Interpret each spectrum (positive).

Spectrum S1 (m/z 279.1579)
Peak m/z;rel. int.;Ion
98.8640;20;
104.0889;19;
133.8378;18;
149.0229;1000;C8H5O3+
159.9053;18;
180.8833;20;
216.1504;22;
253.9145;19;
Annotation: Ion C16H23O4+, likely [M+H]+ of C16H22O4; structure open. Class: Benzene and substituted derivatives. (p = 0.92). Retention time: 24.6 min.
Structure candidates for C16H22O4 [M+H]+, most likely first: Diisobutyl phthalate, CC(C)COC(=O)c1ccccc1C(=O)OCC(C)C 22% | Dibutyl phthalate, CCCCOC(=O)c1ccccc1C(=O)OCCCC 6% | Octyl hydrogen phthalate, CCCCCCCCOC(=O)c1ccccc1C(=O)O 5% | not listed 67%

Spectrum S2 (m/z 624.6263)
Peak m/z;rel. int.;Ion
95.0851;19;C7H11+
238.2528;14;C16H32N+
256.2628;29;C16H34NO+
266.2838;170;C18H36N+
284.2941;333;C18H38NO+
302.3046;73;C18H40NO2+
340.3568;169;C22H46NO+
368.3878;18;C24H50NO+
588.6065;71;C40H78NO+
606.6168;1000;C40H80NO2+
Annotation: Lipid Cer 40:0;O2 (C40H81NO3, [M+H]+), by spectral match. Compound class: ceramide. Retention time: 24.8 min.

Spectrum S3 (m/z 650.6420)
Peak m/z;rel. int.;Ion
116.9135;53;
179.8950;52;
184.1909;52;
264.2680;1000;C18H34N+
282.2783;221;C18H36NO+
341.9758;57;
460.5503;51;
514.7603;48;
636.9489;71;
650.6482;188;precursor
Annotation: ceramide; Cer 18:1;O2/24:0; C42H83NO3; [M+H]+. Retention time: 25.2 min.

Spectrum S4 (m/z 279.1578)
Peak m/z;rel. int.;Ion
103.1287;24;
115.0319;20;
149.0230;1000;C8H5O3+
218.9332;20;
244.8969;19;
264.8018;20;
Annotation: Ion C16H23O4+, likely [M+H]+ of C16H22O4; structure open. (p = 0.91). Retention time: 25.4 min.
Structure candidates for C16H22O4 [M+H]+, most likely first: Diisobutyl phthalate, CC(C)COC(=O)c1ccccc1C(=O)OCC(C)C 29% | Dibutyl phthalate, CCCCOC(=O)c1ccccc1C(=O)OCCCC 8% | Octyl hydrogen phthalate, CCCCCCCCOC(=O)c1ccccc1C(=O)O 7% | not listed 56%

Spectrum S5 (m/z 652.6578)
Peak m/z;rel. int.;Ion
95.0851;18;C7H11+
109.1008;15;C8H13+
254.2836;16;C17H36N+
266.2838;174;C18H36N+
284.2941;343;C18H38NO+
302.3047;78;C18H40NO2+
368.3882;173;C24H50NO+
616.6384;68;C42H82NO+
634.6481;1000;C42H84NO2+
635.6553;39;
Annotation: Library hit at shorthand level: Cer 42:0;O2 | C42H85NO3 | [M+H]+. Retention time: 25.5 min.

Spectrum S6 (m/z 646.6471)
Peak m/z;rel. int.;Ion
250.2526;23;
252.2681;122;C17H34N+
264.2680;1000;C18H34N+
278.2835;56;C19H36N+
282.2787;201;C18H36NO+
292.2993;55;C20H38N+
296.2941;12;
382.4038;26;
628.6387;19;
646.6530;17;precursor
Annotation: ceramide; Cer 18:1;O2/25:0; C43H85NO3; [M+H-H2O]+. Retention time: 25.7 min.

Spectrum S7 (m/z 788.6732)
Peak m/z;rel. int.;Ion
95.0851;264;C7H11+
121.1009;186;C9H13+
135.1167;317;C10H15+
184.0730;322;
263.2367;175;C18H31O+
489.3935;643;C31H53O4+
491.4085;755;C31H55O4+
493.4242;211;C31H57O4+
573.4869;303;C37H65O4+
601.5182;1000;C39H69O4+
Annotation: [M+NH4]+ of TG 46:4, C49H86O6 (rule-based lipid annotation). Retention time: 25.7 min.

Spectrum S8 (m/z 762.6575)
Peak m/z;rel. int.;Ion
95.0850;172;C7H11+
109.1007;116;C8H13+
123.1164;89;C9H15+
135.1165;221;C10H15+
239.2363;96;C16H31O+
263.2362;121;C18H31O+
463.3768;109;C29H51O4+
465.3926;532;C29H53O4+
489.3926;643;C31H53O4+
575.5020;1000;C37H67O4+
Annotation: Lipid: TG 44:3 (C47H84O6, [M+NH4]+). Only the total of carbons and double bonds is known. Retention time: 25.7 min.

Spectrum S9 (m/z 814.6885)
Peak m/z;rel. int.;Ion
95.0850;582;C7H11+
109.1008;401;C8H13+
121.1009;452;C9H13+
163.1478;368;C12H19+
184.0730;668;
337.2732;339;C21H37O3+
517.4238;1000;C33H57O4+
519.4394;930;C33H59O4+
597.4865;362;C39H65O4+
599.5016;643;C39H67O4+
Annotation: Lipid: TG 48:5 (C51H88O6, [M+NH4]+). Retention time: 25.7 min.

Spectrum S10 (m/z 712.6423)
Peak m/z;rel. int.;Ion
95.0851;143;C7H11+
109.1008;132;C8H13+
183.1740;178;C12H23O+
239.2365;74;C16H31O+
439.3776;706;C27H51O4+
440.3811;77;
467.4086;292;C29H55O4+
495.4401;1000;C31H59O4+
496.4430;136;
523.4709;148;C33H63O4+
Annotation: Lipid: TG 40:0 (C43H82O6, [M+NH4]+). Retention time: 25.8 min.

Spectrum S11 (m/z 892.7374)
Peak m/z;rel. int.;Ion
93.0694;161;C7H9+
95.0851;225;C7H11+
119.0853;162;C9H11+
121.1009;218;C9H13+
311.2577;229;C19H35O3+
317.2081;1000;
318.2115;379;
571.4715;284;C37H63O4+
573.4869;224;C37H65O4+
597.4858;173;C39H65O4+
Annotation: triacylglycerol; TG 54:8; C57H94O6; [M+NH4]+. Retention time: 26.1 min.

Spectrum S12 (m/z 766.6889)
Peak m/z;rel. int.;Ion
95.0851;308;C7H11+
467.4090;719;C29H55O4+
493.4245;1000;C31H57O4+
494.4281;372;
495.4405;681;C31H59O4+
496.4435;251;
521.4561;617;C33H61O4+
549.4869;850;C35H65O4+
550.4908;355;
577.5179;323;C37H69O4+
Annotation: Level 3: TG 44:1 | C47H88O6 | [M+NH4]+. Retention time: 26.5 min.

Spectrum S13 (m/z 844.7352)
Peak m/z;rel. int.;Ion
95.0850;128;C7H11+
109.1008;83;C8H13+
121.1008;122;C9H13+
123.1165;81;C9H15+
135.1166;105;C10H15+
219.2101;74;C16H27+
237.2208;173;C16H29O+
263.2363;82;C18H31O+
547.4706;646;C35H63O4+
573.4863;1000;C37H65O4+
Annotation: Level 3: TG 50:4 | C53H94O6 | [M+NH4]+. Retention time: 26.6 min.

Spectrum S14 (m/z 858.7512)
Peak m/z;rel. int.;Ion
95.0851;188;C7H11+
109.1008;134;C8H13+
121.1009;99;C9H13+
123.1166;97;C9H15+
263.2366;151;C18H31O+
561.4872;1000;C36H65O4+
573.4869;167;C37H65O4+
585.4868;96;C38H65O4+
587.5025;158;C38H67O4+
599.5024;410;C39H67O4+
Annotation: [M+NH4]+ of TG 51:4, C54H96O6 (rule-based lipid annotation). Sum composition; the individual chains are not resolved. Retention time: 27.0 min.

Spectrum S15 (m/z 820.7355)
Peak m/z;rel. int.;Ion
95.0851;241;C7H11+
109.1008;175;C8H13+
123.1166;119;C9H15+
211.2054;113;C14H27O+
521.4559;271;C33H61O4+
523.4710;857;C33H63O4+
547.4709;1000;C35H63O4+
549.4865;410;C35H65O4+
575.5024;773;C37H67O4+
577.5173;111;C37H69O4+
Annotation: Level 3: TG 48:2 | C51H94O6 | [M+NH4]+. Retention time: 27.2 min.

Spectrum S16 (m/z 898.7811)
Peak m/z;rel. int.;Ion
95.0850;171;C7H11+
109.1007;119;C8H13+
121.1008;119;C9H13+
123.1164;84;C9H15+
135.1165;91;C10H15+
149.1321;71;C11H17+
263.2362;163;C18H31O+
265.2518;112;C18H33O+
599.5017;595;C39H67O4+
601.5178;1000;C39H69O4+
Annotation: Level 3: TG 54:5 | C57H100O6 | [M+NH4]+. Retention time: 27.2 min.

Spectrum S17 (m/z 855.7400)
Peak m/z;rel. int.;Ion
95.0850;260;C7H11+
109.1009;171;C8H13+
313.2733;298;C19H37O3+
525.4661;353;C36H61O2+
526.4695;197;
543.4775;469;C36H63O3+
544.4805;236;
599.5027;1000;C39H67O4+
600.5067;561;
855.7427;715;precursor
Annotation: Ion C55H99O6+, likely [M+H]+ of C55H98O6; structure open. (p = 0.91). Retention time: 27.3 min.

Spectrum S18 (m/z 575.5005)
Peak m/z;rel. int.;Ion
95.0851;829;C7H11+
97.1007;166;C7H13+
109.1008;530;C8H13+
121.1008;254;C9H13+
123.1165;356;C9H15+
135.1165;180;C10H15+
137.1322;195;C10H17+
239.2364;149;C16H31O+
263.2365;261;C18H31O+
575.5022;1000;precursor
Annotation: The ion is C37H67O4+. Class: Glycerolipids. (p = 0.99). Retention time: 27.3 min.

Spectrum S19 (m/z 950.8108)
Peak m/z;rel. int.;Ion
95.0851;589;C7H11+
109.1008;415;C8H13+
121.1009;397;C9H13+
131.0852;329;C10H11+
135.1166;346;C10H15+
265.2520;312;C18H33O+
601.5182;493;C39H69O4+
603.5336;728;C39H71O4+
651.5333;1000;C43H71O4+
653.5494;421;C43H73O4+
Annotation: [M+NH4]+ of TG 58:7, C61H104O6 (rule-based lipid annotation). Retention time: 27.5 min.

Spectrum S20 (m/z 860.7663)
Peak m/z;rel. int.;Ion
95.0851;309;C7H11+
109.1008;223;C8H13+
121.1008;155;C9H13+
123.1165;153;C9H15+
561.4873;496;C36H65O4+
563.5026;1000;C36H67O4+
575.5025;589;C37H67O4+
587.5022;688;C38H67O4+
589.5185;164;C38H69O4+
601.5182;342;C39H69O4+
Annotation: [M+NH4]+ of TG 51:3, C54H98O6 (rule-based lipid annotation). Retention time: 27.5 min.

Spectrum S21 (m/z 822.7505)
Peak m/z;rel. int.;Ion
95.0851;122;C7H11+
97.1008;58;C7H13+
109.1008;93;C8H13+
123.1165;67;C9H15+
237.2207;50;C16H29O+
239.2363;110;C16H31O+
523.4708;417;C33H63O4+
549.4866;1000;C35H65O4+
551.5024;364;C35H67O4+
577.5177;335;C37H69O4+
Annotation: triacylglycerol; TG 48:1; C51H96O6; [M+NH4]+. Retention time: 27.7 min.

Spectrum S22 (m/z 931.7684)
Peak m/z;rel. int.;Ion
577.5181;60;C37H69O4+
599.5002;61;
627.5326;86;
647.5000;60;C41H68NaO4+
649.5161;129;
650.5197;48;
653.5491;53;C43H73O4+
675.5308;107;C43H72NaO4+
676.5349;40;
931.7714;1000;precursor
Annotation: Ion C59H104NaO6+, likely [M+Na]+ of C59H104O6; structure open. Class: Glycerolipids. (p = 0.96). Retention time: 27.9 min.

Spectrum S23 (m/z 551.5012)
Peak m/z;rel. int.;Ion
95.0851;533;C7H11+
97.1008;156;C7H13+
109.1008;365;C8H13+
111.1165;56;C8H15+
123.1166;211;C9H15+
137.1322;103;C10H17+
151.1480;43;C11H19+
221.2261;54;C16H29+
239.2365;285;C16H31O+
551.5024;1000;precursor
Annotation: The ion is C35H67O4+. (p = 1.00). Retention time: 28.0 min.

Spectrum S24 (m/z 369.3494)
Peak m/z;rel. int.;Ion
109.1007;98;C8H13+
135.1165;144;C10H15+
147.1164;195;C11H15+
149.1320;90;C11H17+
161.1320;201;C12H17+
175.1476;94;C13H19+
215.1787;79;C16H23+
243.2100;82;C18H27+
259.2414;81;C19H31+
369.3507;1000;precursor
Annotation: The ion is C27H45+. Class: Steroids and steroid derivatives. (p = 1.00). Retention time: 28.1 min.

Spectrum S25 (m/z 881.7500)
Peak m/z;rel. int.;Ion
577.5182;190;C37H69O4+
578.5219;63;
597.4849;32;C37H66NaO4+
599.5002;177;
600.5042;53;
603.5340;131;C39H71O4+
604.5378;43;
625.5157;142;C39H70NaO4+
626.5195;48;
881.7551;1000;precursor
Annotation: Ion C55H102NaO6+, likely [M+Na]+ of C55H102O6; structure open. Class: Glycerolipids. (p = 0.96). Retention time: 28.2 min.

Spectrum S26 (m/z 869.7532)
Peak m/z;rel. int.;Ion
264.2683;48;
565.5185;98;C36H69O4+
577.5184;88;C37H69O4+
587.5005;82;
591.5344;115;C38H71O4+
592.5383;36;
599.5004;90;C37H68NaO4+
613.5159;113;C38H70NaO4+
614.5203;37;
869.7560;1000;precursor
Annotation: Ion C54H102NaO6+, likely [M+Na]+ of C54H102O6; structure open. Class: Glycerolipids. (p = 0.94). Retention time: 28.3 min.

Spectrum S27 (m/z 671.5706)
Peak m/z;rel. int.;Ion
95.0851;20;
135.1167;32;
147.1165;51;
149.1322;25;
161.1321;52;C12H17+
175.1480;25;
303.2288;1000;C18H32NaO2+
304.2328;29;
369.3511;154;C27H45+
671.5731;963;precursor
Annotation: Level 3: C45H76O2 | [M+Na]+ | CE 18:2 or isomer. Retention time: 28.3 min.

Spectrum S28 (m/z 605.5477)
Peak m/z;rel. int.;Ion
95.0851;345;C7H11+
97.1008;184;C7H13+
109.1008;239;C8H13+
111.1165;104;C8H15+
121.1009;139;C9H13+
123.1166;131;C9H15+
135.1166;157;C10H15+
247.2418;83;C18H31+
265.2521;176;C18H33O+
605.5496;1000;precursor
Annotation: The ion is C39H73O4+. Class: Glycerolipids. (p = 0.96). Retention time: 28.5 min.

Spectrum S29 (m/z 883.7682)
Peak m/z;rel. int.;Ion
577.5184;138;C37H69O4+
579.5338;141;C37H71O4+
580.5381;47;
599.5002;131;C37H68NaO4+
601.5164;110;
605.5499;149;C39H73O4+
606.5530;50;
627.5313;131;C39H72NaO4+
628.5349;51;
883.7709;1000;precursor
Annotation: Ion C55H104NaO6+, likely [M+Na]+ of C55H104O6; structure open. Class: Glycerolipids. (p = 0.99). Retention time: 28.5 min.

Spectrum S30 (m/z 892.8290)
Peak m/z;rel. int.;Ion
565.6192;35;
577.5228;176;
579.5353;144;C37H71O4+
591.5775;1000;
592.6939;32;
593.5228;988;
605.5445;884;
607.5055;67;
619.5633;384;C40H75O4+
875.7400;134;
Annotation: Lipid: TG 53:1 (C56H106O6, [M+NH4]+). Retention time: 28.7 min.

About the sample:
Species: Homo sapiens
Acquired on: LTQ Velos ETD
Sample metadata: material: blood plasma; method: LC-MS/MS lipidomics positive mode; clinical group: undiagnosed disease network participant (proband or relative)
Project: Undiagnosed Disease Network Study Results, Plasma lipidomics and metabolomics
